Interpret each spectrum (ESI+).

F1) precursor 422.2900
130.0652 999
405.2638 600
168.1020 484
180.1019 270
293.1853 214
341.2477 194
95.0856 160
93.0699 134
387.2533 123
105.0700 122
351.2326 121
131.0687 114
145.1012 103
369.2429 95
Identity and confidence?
Ion formula C24H40NO5+; adduct and structure open. Class: Steroids and steroid derivatives. Retention time: 4.2 min.
Fragment ions: 93.0699 = C7H9+; 95.0856 = C7H11+; 105.0700 = C8H9+; 145.1012 = C11H13+; 168.1020 = C9H14NO2+; 180.1019 = C10H14NO2+; 341.2477 = C23H33O2+ (loss of CH7NO3); 351.2326 = C24H31O2+ (loss of H9NO3); 369.2429 = C24H33O3+ (loss of 2 H2O + NH3); 387.2533 = C24H35O4+ (loss of H2O + NH3); 405.2638 = C24H37O5+ (loss of NH3)

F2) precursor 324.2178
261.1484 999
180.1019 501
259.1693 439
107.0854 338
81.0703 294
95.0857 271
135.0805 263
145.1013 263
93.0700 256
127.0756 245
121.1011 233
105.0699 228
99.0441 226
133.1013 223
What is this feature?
Ion formula C18H30NO4+; adduct and structure open. Retention time: 3.7 min.
Fragment ions: 81.0703 = C6H9+; 93.0700 = C7H9+; 95.0857 = C7H11+; 99.0441 = C5H7O2+; 105.0699 = C8H9+; 107.0854 = C8H11+; 121.1011 = C9H13+; 127.0756 = C7H11O2+; 133.1013 = C10H13+; 135.0805 = C9H11O+; 145.1013 = C11H13+; 180.1019 = C10H14NO2+; 259.1693 = C17H23O2+ (loss of CH7NO2); 261.1484 = C16H21O3+ (loss of C2H9NO)

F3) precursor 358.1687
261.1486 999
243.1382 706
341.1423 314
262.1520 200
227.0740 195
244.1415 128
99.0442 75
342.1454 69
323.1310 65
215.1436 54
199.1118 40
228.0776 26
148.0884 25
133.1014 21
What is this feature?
C17H28NO5S+; most likely C17H24O5S as [M+NH4]+. No structure assigned. Retention time: 3.8 min.
Fragment ions: 99.0442 = C5H7O2+; 199.1118 = C14H15O+; 215.1436 = C15H19O+; 227.0740 = C11H15O3S+; 243.1382 = C16H19O2+; 261.1486 = C16H21O3+ (loss of CH7NO2S); 323.1310 = C17H23O4S+ (loss of H2O + NH3); 341.1423 = C17H25O5S+ (loss of NH3)

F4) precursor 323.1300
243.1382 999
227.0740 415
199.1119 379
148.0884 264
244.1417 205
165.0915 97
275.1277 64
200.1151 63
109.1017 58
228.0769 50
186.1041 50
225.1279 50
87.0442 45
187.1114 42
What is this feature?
Not annotated. Retention time: 3.8 min.

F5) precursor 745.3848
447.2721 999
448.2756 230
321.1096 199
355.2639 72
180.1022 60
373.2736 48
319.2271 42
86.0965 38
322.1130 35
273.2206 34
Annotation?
Unassigned. Retention time: 3.7 min.

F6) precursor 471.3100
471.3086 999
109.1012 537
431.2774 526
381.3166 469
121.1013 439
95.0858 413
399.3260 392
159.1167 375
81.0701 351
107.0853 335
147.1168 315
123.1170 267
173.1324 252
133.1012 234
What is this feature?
Ion formula probably C29H43O5+. Retention time: 4.2 min.
Fragment ions: 81.0701 = C6H9+; 95.0858 = C7H11+; 107.0853 = C8H11+; 109.1012 = C8H13+; 121.1013 = C9H13+; 123.1170 = C9H15+; 133.1012 = C10H13+; 147.1168 = C11H15+; 159.1167 = C12H15+; 173.1324 = C13H17+; 381.3166 = C27H41O+ (loss of C2H2O4); 399.3260 = C27H43O2+ (loss of C2O3); 431.2774 = C26H39O5+ (loss of C3H4); 471.3086 = C29H43O5+ precursor

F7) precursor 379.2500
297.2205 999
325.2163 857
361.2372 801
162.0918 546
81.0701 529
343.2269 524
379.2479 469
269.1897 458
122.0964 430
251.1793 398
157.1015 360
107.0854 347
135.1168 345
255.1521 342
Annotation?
C22H35O5+; most likely C22H34O5 as [M+H]+. No structure assigned. Class: Steroids and steroid derivatives. Retention time: 3.7 min.
Fragment ions: 81.0701 = C6H9+; 107.0854 = C8H11+; 135.1168 = C10H15+; 157.1015 = C12H13+; 251.1793 = C19H23+; 269.1897 = C19H25O+; 297.2205 = C21H29O+ (loss of CH6O4); 325.2163 = C22H29O2+ (loss of 3 H2O); 343.2269 = C22H31O3+ (loss of 2 H2O); 361.2372 = C22H33O4+ (loss of H2O); 379.2479 = C22H35O5+ precursor

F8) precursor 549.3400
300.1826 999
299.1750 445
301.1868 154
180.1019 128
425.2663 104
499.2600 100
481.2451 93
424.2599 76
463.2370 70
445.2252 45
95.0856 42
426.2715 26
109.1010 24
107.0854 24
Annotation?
Unknown. Retention time: 3.7 min.

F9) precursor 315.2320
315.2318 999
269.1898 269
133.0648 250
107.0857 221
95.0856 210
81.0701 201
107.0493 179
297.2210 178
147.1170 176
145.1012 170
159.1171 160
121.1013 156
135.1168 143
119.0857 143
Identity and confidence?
Ion formula C21H31O2+; adduct and structure open. Retention time: 3.7 min.
Fragment ions: 81.0701 = C6H9+; 95.0856 = C7H11+; 107.0493 = C7H7O+; 107.0857 = C8H11+; 119.0857 = C9H11+; 121.1013 = C9H13+; 133.0648 = C9H9O+; 135.1168 = C10H15+; 145.1012 = C11H13+; 147.1170 = C11H15+; 159.1171 = C12H15+; 269.1898 = C19H25O+ (loss of C2H6O); 297.2210 = C21H29O+ (loss of H2O); 315.2318 = C21H31O2+ precursor

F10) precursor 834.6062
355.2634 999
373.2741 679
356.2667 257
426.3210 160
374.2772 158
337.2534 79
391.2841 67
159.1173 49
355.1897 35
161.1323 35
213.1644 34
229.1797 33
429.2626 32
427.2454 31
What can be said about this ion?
Ion formula C48H84NO10+; adduct and structure open. Retention time: 4.1 min.
Fragment ions: 159.1173 = C12H15+; 337.2534 = C24H33O+; 355.2634 = C24H35O2+; 373.2741 = C24H37O3+; 391.2841 = C24H39O4+; 426.3210 = C24H44NO5+

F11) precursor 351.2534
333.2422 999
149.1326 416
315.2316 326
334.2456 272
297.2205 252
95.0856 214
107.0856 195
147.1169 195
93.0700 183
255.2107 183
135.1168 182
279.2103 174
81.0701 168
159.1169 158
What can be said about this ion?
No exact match. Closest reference: Alfaxalone, CC(=O)C1CCC2C3CCC4CC(O)CCC4(C)C3C(=O)CC12C ([M+H]+ 333.2424), shifted by +18.0106 (+H2O). That gives C21H35O4+. The formula is firmer than the structure. Retention time: 3.7 min.
Fragment ions: 81.0701 = C6H9+; 93.0700 = C7H9+; 95.0856 = C7H11+; 107.0856 = C8H11+; 135.1168 = C10H15+; 147.1169 = C11H15+; 149.1326 = C11H17+; 159.1169 = C12H15+; 255.2107 = C19H27+ (loss of C2H8O4); 279.2103 = C21H27+ (loss of H8O4); 297.2205 = C21H29O+ (loss of 3 H2O); 315.2316 = C21H31O2+ (loss of 2 H2O); 333.2422 = C21H33O3+ (loss of H2O)

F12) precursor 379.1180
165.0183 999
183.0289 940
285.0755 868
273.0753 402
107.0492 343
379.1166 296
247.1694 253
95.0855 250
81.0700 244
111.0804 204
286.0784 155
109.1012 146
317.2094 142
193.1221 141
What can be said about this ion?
C22H19O6+; most likely C22H18O6 as [M+H]+. No structure assigned. Class: Diarylheptanoids. Retention time: 4.2 min.
Fragment ions: 81.0700 = C6H9+; 95.0855 = C7H11+; 107.0492 = C7H7O+; 111.0804 = C7H11O+; 165.0183 = C8H5O4+; 183.0289 = C8H7O5+; 273.0753 = C15H13O5+; 285.0755 = C16H13O5+ (loss of C6H6O); 379.1166 = C22H19O6+ precursor
Structure candidates for C22H18O6 [M+H]+, most likely first: 0.26 Phelligrin A, O=C1CC(c2ccc(O)cc2)Oc2cc(O)c(Cc3ccccc3O)c(O)c21; 0.05 O=C1CC(c2ccc(O)cc2)Oc2c(Cc3ccccc3O)c(O)cc(O)c21 (in silico); 0.69 something else

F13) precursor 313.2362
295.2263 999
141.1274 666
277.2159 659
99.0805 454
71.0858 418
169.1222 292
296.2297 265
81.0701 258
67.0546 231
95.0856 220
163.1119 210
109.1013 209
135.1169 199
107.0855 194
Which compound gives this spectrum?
Ion formula C18H33O4+; adduct and structure open. Retention time: 4.2 min.
Fragment ions: 67.0546 = C5H7+; 71.0858 = C5H11+; 81.0701 = C6H9+; 95.0856 = C7H11+; 99.0805 = C6H11O+; 107.0855 = C8H11+; 109.1013 = C8H13+; 135.1169 = C10H15+; 141.1274 = C9H17O+; 163.1119 = C11H15O+; 169.1222 = C10H17O2+; 277.2159 = C18H29O2+ (loss of 2 H2O); 295.2263 = C18H31O3+ (loss of H2O)

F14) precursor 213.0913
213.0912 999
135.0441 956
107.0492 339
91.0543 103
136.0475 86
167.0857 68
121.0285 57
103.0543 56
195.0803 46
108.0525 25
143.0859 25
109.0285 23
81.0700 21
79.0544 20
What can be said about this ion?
Ion formula C14H13O2+; adduct and structure open. Class: Stilbenes. Retention time: 4.0 min.
Fragment ions: 91.0543 = C7H7+; 103.0543 = C8H7+; 107.0492 = C7H7O+; 121.0285 = C7H5O2+ (loss of C7H8); 135.0441 = C8H7O2+ (loss of C6H6); 167.0857 = C13H11+ (loss of CH2O2); 195.0803 = C14H11O+ (loss of H2O); 213.0912 = C14H13O2+ precursor

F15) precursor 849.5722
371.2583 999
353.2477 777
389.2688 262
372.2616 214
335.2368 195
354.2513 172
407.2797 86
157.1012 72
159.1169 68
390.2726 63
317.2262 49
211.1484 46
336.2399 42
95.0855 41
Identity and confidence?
Ion formula C48H81O12+; adduct and structure open. Class: Steroids and steroid derivatives. Retention time: 3.7 min.
Fragment ions: 95.0855 = C7H11+; 157.1012 = C12H13+; 159.1169 = C12H15+; 211.1484 = C16H19+; 317.2262 = C24H29+; 335.2368 = C24H31O+; 353.2477 = C24H33O2+; 371.2583 = C24H35O3+; 389.2688 = C24H37O4+; 407.2797 = C24H39O5+
Structure candidates for C24H40O6 [2M+H]+, most likely first: 0.30 CC(CCC(=O)O)C1CCC2C3C(O)C(O)C4CC(O)CCC4(C)C3CC(O)C12C; 0.07 1beta-Hydroxycholic acid, CC(CCC(=O)O)C1CCC2C3C(O)CC4CC(O)CC(O)C4(C)C3CC(O)C12C; 0.06 2b-Hydroxycholate, CC(CCC(=O)O)C1CCC2C3C(O)CC4CC(O)C(O)CC4(C)C3CC(O)C12C; 0.04 CC(CCC(=O)O)C1CCC2C3C(O)CC4(O)CC(O)CCC4(C)C3CC(O)C12C; 0.53 something else

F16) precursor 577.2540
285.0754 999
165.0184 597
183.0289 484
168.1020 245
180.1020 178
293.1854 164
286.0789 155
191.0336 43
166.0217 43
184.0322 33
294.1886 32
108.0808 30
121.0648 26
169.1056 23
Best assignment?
Not annotated. Retention time: 4.2 min.

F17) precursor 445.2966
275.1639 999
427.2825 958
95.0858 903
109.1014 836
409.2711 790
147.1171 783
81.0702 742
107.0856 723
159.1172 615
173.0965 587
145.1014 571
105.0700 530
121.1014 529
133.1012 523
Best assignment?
Ion formula C27H41O5+; adduct and structure open. Retention time: 3.8 min.
Fragment ions: 81.0702 = C6H9+; 95.0858 = C7H11+; 105.0700 = C8H9+; 107.0856 = C8H11+; 109.1014 = C8H13+; 121.1014 = C9H13+; 133.1012 = C10H13+; 145.1014 = C11H13+; 147.1171 = C11H15+; 159.1172 = C12H15+; 173.0965 = C12H13O+; 275.1639 = C17H23O3+; 427.2825 = C27H39O4+ (loss of H2O)

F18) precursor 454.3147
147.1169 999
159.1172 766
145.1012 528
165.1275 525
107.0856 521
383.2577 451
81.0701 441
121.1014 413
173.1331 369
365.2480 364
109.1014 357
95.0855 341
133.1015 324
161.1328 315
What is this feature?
Ion formula C25H44NO6+; adduct and structure open. Class: Steroids and steroid derivatives. Retention time: 3.6 min.
Fragment ions: 81.0701 = C6H9+; 95.0855 = C7H11+; 107.0856 = C8H11+; 109.1014 = C8H13+; 121.1014 = C9H13+; 133.1015 = C10H13+; 145.1012 = C11H13+; 147.1169 = C11H15+; 159.1172 = C12H15+; 161.1328 = C12H17+; 165.1275 = C11H17O+; 173.1331 = C13H17+; 365.2480 = C25H33O2+ (loss of H11NO4); 383.2577 = C25H35O3+ (loss of H9NO3)

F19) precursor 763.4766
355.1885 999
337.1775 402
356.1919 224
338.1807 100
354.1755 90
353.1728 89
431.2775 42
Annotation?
Unassigned. Retention time: 4.0 min.

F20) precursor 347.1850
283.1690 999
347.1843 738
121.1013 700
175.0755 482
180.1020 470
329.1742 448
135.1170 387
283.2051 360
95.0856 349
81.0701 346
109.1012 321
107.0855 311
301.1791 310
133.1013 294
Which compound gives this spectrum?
Ion formula C20H27O5+; adduct and structure open. Retention time: 3.6 min.
Fragment ions: 81.0701 = C6H9+; 95.0856 = C7H11+; 107.0855 = C8H11+; 109.1012 = C8H13+; 121.1013 = C9H13+; 133.1013 = C10H13+; 135.1170 = C10H15+; 175.0755 = C11H11O2+; 283.1690 = C19H23O2+ (loss of CH2O2 + H2O); 301.1791 = C19H25O3+ (loss of CH2O2); 329.1742 = C20H25O4+ (loss of H2O); 347.1843 = C20H27O5+ precursor

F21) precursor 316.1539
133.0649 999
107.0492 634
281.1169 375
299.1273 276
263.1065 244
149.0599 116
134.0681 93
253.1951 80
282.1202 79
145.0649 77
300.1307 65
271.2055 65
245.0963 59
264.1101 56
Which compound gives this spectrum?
[M+NH4]+ of C18H18O4. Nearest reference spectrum Enterolactone, O=C1OCC(Cc2cccc(O)c2)C1Cc1cccc(O)c1; the fit is partial, so an isomer is as likely. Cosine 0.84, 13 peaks. Retention time: 3.7 min.
Fragment ions: 107.0492 = C7H7O+; 133.0649 = C9H9O+; 145.0649 = C10H9O+; 149.0599 = C9H9O2+; 245.0963 = C18H13O+ (loss of H9NO3); 263.1065 = C18H15O2+ (loss of 2 H2O + NH3); 281.1169 = C18H17O3+ (loss of H2O + NH3); 299.1273 = C18H19O4+ (loss of NH3)

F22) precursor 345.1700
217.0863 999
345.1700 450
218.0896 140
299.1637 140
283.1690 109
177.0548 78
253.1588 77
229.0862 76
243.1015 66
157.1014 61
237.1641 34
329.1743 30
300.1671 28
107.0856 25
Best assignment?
C20H25O5+; most likely C20H24O5 as [M+H]+. No structure assigned. Class: Prenol lipids. Retention time: 4.0 min.
Fragment ions: 157.1014 = C12H13+; 177.0548 = C10H9O3+; 217.0863 = C13H13O3+; 229.0862 = C14H13O3+; 243.1015 = C15H15O3+; 253.1588 = C18H21O+ (loss of C2H4O4); 283.1690 = C19H23O2+ (loss of CH2O3); 299.1637 = C19H23O3+ (loss of CH2O2); 345.1700 = C20H25O5+ precursor
Structure candidates for C20H24O5 [M+H]+, most likely first: 0.19 CC(C(=O)O)c1ccc2c(c1)C(=O)CC1C(C)(C(=O)O)CCCC21C (in silico); 0.05 CC1(C(=O)O)CCCC2(C)C3=C(CCC12)C(=O)C1=C(CC3)C(=O)OC1; 0.76 something else

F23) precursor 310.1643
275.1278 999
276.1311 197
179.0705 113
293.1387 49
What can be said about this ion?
Ion formula probably C16H24NO5+. Retention time: 3.8 min.
Fragment ions: 179.0705 = C10H11O3+; 275.1278 = C16H19O4+ (loss of H2O + NH3); 293.1387 = C16H21O5+ (loss of NH3)

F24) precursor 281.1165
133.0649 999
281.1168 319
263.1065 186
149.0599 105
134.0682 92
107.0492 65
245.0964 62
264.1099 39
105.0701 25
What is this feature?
Ion formula C18H17O3+; adduct and structure open. Retention time: 3.7 min.
Fragment ions: 107.0492 = C7H7O+; 133.0649 = C9H9O+; 149.0599 = C9H9O2+; 245.0964 = C18H13O+ (loss of 2 H2O); 263.1065 = C18H15O2+ (loss of H2O); 281.1168 = C18H17O3+ precursor

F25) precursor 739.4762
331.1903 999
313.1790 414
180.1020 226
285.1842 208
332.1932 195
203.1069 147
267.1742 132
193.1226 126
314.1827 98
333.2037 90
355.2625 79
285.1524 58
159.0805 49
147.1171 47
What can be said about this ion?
Unassigned. Retention time: 4.0 min.

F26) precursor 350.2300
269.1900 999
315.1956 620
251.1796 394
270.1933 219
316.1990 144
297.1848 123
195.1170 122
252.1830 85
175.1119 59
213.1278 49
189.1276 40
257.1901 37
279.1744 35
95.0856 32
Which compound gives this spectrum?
C20H32NO4+; most likely C20H28O4 as [M+NH4]+. No structure assigned. Retention time: 3.8 min.
Fragment ions: 175.1119 = C12H15O+; 189.1276 = C13H17O+; 251.1796 = C19H23+ (loss of CH9NO4); 269.1900 = C19H25O+ (loss of CH7NO3); 297.1848 = C20H25O2+ (loss of 2 H2O + NH3); 315.1956 = C20H27O3+ (loss of H2O + NH3)

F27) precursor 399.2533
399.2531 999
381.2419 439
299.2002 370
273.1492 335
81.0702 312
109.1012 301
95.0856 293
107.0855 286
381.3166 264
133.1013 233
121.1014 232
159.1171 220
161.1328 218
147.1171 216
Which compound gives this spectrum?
Ion formula C25H35O4+; adduct and structure open. Retention time: 3.6 min.
Fragment ions: 81.0702 = C6H9+; 95.0856 = C7H11+; 107.0855 = C8H11+; 109.1012 = C8H13+; 121.1014 = C9H13+; 133.1013 = C10H13+; 147.1171 = C11H15+; 159.1171 = C12H15+; 161.1328 = C12H17+; 273.1492 = C17H21O3+; 299.2002 = C20H27O2+; 381.2419 = C25H33O3+ (loss of H2O); 399.2531 = C25H35O4+ precursor

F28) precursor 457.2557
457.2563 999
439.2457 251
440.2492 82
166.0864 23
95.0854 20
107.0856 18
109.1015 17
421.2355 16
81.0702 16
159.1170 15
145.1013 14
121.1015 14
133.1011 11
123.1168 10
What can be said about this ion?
C25H38NaO6+; most likely C25H38O6 as [M+Na]+. No structure assigned. Class: Prenol lipids. Retention time: 3.6 min.
Fragment ions: 81.0702 = C6H9+; 95.0854 = C7H11+; 107.0856 = C8H11+; 109.1015 = C8H13+; 121.1015 = C9H13+; 123.1168 = C9H15+; 133.1011 = C10H13+; 145.1013 = C11H13+; 159.1170 = C12H15+; 439.2457 = C25H36NaO5+ (loss of H2O); 457.2563 = C25H38NaO6+ precursor

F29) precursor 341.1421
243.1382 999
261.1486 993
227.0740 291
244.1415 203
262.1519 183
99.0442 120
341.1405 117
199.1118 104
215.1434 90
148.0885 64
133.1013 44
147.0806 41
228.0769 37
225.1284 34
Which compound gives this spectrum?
Ion formula C17H25O5S+; adduct and structure open. Another ion of the same compound would help confirm this. Retention time: 3.8 min.
Fragment ions: 99.0442 = C5H7O2+; 133.1013 = C10H13+; 147.0806 = C10H11O+; 199.1118 = C14H15O+; 215.1434 = C15H19O+; 227.0740 = C11H15O3S+; 243.1382 = C16H19O2+ (loss of CH6O3S); 261.1486 = C16H21O3+ (loss of CH4O2S); 341.1405 = C17H25O5S+ precursor

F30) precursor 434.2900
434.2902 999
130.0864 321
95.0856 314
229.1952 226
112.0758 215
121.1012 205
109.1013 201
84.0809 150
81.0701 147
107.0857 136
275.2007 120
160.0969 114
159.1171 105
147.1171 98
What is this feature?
Ion formula C25H40NO5+; adduct and structure open. Retention time: 3.7 min.
Fragment ions: 81.0701 = C6H9+; 84.0809 = C5H10N+; 95.0856 = C7H11+; 107.0857 = C8H11+; 109.1013 = C8H13+; 112.0758 = C6H10NO+; 121.1012 = C9H13+; 130.0864 = C6H12NO2+; 147.1171 = C11H15+; 159.1171 = C12H15+; 160.0969 = C7H14NO3+; 229.1952 = C17H25+; 275.2007 = C18H27O2+; 434.2902 = C25H40NO5+ precursor

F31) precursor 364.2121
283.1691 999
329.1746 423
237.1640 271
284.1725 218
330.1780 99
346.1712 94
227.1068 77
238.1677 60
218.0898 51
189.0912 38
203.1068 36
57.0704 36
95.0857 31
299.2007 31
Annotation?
C20H30NO5+; most likely C20H26O5 as [M+NH4]+. No structure assigned. Retention time: 4.0 min.
Fragment ions: 237.1640 = C18H21+; 283.1691 = C19H23O2+ (loss of CH7NO3); 329.1746 = C20H25O4+ (loss of H2O + NH3)
Structure candidates for C20H26O5 [M+NH4]+, most likely first: 0.08 CC(C(=O)O)c1ccc2c(c1)C(O)CC1C(C)(C(=O)O)CCCC21C (in silico); 0.05 CC(CO)c1ccc2c(c1)C(=O)CC1C(C)(C(=O)O)CCC(O)C21C; 0.87 something else

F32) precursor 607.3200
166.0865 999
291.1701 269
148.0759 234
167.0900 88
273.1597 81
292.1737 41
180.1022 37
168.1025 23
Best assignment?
Not annotated. Retention time: 3.9 min.

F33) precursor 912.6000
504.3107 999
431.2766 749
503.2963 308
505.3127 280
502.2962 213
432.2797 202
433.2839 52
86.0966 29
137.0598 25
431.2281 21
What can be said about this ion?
No annotation. Retention time: 4.1 min.

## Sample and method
Sample origin: Rattus norvegicus
Mass spectrometer: Q Exactive
Preparation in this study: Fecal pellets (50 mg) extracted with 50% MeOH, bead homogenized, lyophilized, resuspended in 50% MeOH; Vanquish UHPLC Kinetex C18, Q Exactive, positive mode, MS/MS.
Material: feces
Dataset: ONR RatStudy
